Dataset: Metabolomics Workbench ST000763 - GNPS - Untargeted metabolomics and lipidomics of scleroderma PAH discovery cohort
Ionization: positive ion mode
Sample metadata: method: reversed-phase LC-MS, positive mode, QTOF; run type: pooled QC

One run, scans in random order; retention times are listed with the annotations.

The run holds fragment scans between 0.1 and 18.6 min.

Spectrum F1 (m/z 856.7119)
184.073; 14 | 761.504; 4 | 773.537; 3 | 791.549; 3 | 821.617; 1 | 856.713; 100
Level 3: PC O-42:2 | C50H98NO7P | [M+H]+. Sum composition; the individual chains are not resolved. Elutes at 8.7 min.

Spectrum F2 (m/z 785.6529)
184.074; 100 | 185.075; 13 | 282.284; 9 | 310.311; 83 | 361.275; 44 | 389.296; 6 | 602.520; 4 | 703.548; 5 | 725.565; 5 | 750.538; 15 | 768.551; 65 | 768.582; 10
sphingomyelin; SM 40:2;O2; C45H89N2O6P; [M+H]+. Sum composition; the individual chains are not resolved. Elutes at 8.6 min.

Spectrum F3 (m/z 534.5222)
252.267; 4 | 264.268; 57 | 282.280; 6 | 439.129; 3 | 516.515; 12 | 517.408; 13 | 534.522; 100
ceramide; Cer 18:1;O2/17:0; C35H69NO3; [M+H-H2O]+. Elutes at 8.5 min.

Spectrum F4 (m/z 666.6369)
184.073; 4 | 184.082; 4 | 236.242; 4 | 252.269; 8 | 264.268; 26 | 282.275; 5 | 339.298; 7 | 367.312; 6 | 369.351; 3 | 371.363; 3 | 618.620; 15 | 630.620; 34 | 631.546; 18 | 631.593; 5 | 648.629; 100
[M+H]+ of Cer 42:1;O3, C42H83NO4. Estimated probability 0.96. Elutes at 8.7 min.

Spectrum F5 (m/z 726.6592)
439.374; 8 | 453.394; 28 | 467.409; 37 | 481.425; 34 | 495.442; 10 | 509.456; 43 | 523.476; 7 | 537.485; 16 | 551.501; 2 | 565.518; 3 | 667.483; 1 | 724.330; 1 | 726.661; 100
Lipid: TG 41:0 (C44H84O6, [M+NH4]+). Only the total of carbons and double bonds is known. Elutes at 9.5 min.

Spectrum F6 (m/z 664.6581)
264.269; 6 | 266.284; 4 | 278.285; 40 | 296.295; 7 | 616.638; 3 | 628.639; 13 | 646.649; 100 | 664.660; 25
Ion formula C43H86NO3+; adduct and structure open. Class: Sphingolipids. Estimated probability 1.00. Elutes at 9.0 min.

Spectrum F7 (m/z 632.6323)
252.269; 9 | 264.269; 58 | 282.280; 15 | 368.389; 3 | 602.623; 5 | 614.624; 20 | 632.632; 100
Ion formula C42H82NO2+; adduct and structure open. Class: Sphingolipids. Estimated probability 1.00. Elutes at 8.9 min.

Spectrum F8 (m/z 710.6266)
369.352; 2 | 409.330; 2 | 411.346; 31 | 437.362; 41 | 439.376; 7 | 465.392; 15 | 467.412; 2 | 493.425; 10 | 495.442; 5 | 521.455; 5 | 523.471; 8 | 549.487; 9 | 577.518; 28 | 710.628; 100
Level 3: TG 40:1 | C43H80O6 | [M+NH4]+. Elutes at 9.2 min.

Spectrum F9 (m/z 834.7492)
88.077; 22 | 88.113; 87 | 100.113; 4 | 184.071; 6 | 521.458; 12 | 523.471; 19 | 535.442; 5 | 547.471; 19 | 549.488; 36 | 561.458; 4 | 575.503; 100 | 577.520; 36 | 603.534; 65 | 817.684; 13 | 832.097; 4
Ion formula C52H100NO6+; adduct and structure open. Estimated probability 0.92. Elutes at 9.5 min.

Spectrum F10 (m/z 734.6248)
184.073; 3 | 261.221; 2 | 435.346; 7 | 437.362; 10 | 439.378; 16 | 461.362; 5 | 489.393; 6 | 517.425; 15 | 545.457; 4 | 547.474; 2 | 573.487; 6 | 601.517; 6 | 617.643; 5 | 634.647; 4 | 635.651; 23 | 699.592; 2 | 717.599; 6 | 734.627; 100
Lipid: TG 42:3 (C45H80O6, [M+NH4]+). Elutes at 8.9 min.

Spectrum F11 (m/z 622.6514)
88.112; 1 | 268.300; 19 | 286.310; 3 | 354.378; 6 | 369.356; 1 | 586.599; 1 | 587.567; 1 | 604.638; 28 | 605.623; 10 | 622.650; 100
Likely formula C41H83NO2 ([M+H]+, ion C41H84NO2+). Class: Fatty Acyls. Estimated probability 0.96. Elutes at 9.1 min.
Candidates for C41H83NO2 [M+H]+, with the chance of each: CCCCCCCCCCCCCCCCCCCCCCC(=O)NC(C)C(O)CCCCCCCCCCCCCCC (in silico), p=0.19 | something else, p=0.81

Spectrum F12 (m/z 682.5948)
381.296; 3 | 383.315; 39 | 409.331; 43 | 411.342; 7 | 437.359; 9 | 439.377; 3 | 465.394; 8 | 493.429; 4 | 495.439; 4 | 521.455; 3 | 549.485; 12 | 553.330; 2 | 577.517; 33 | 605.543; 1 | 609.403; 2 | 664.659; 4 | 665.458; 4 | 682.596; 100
Lipid: TG 38:1 (C41H76O6, [M+NH4]+). Sum composition; the individual chains are not resolved. Elutes at 8.8 min.

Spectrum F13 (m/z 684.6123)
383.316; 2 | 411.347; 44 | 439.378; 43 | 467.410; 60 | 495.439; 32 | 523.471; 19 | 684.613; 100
[M+NH4]+ of TG 38:0, C41H78O6 (rule-based lipid annotation). Only the total of carbons and double bonds is known. Elutes at 9.1 min.

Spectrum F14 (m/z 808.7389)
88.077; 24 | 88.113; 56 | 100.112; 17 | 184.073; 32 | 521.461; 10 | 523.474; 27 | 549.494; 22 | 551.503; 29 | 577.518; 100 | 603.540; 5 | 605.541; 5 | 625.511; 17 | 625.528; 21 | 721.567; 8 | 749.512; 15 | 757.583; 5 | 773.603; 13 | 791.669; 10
Precursor ion composition C50H98NO6+; no structure assigned. Elutes at 9.5 min.

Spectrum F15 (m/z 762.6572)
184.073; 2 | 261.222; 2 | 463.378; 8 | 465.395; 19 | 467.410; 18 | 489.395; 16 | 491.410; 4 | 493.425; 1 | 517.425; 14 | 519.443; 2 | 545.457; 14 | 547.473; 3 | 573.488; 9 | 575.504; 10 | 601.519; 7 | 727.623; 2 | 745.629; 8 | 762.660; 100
triacylglycerol; TG 44:3; C47H84O6; [M+NH4]+. Elutes at 9.3 min.

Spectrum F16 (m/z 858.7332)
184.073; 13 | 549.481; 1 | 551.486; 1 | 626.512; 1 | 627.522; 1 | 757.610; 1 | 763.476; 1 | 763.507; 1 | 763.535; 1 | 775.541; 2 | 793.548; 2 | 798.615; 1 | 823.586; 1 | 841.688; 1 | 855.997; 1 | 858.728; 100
[M+H]+ of PC O-42:1, C50H100NO7P (rule-based lipid annotation). Only the total of carbons and double bonds is known. Elutes at 9.2 min.

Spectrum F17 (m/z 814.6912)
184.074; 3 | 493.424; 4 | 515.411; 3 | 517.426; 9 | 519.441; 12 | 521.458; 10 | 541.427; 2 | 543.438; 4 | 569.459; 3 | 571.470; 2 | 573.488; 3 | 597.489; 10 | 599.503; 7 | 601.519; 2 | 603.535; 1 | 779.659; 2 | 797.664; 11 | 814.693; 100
Level 3: TG 48:5 | C51H88O6 | [M+NH4]+. Only the total of carbons and double bonds is known. Elutes at 9.5 min.
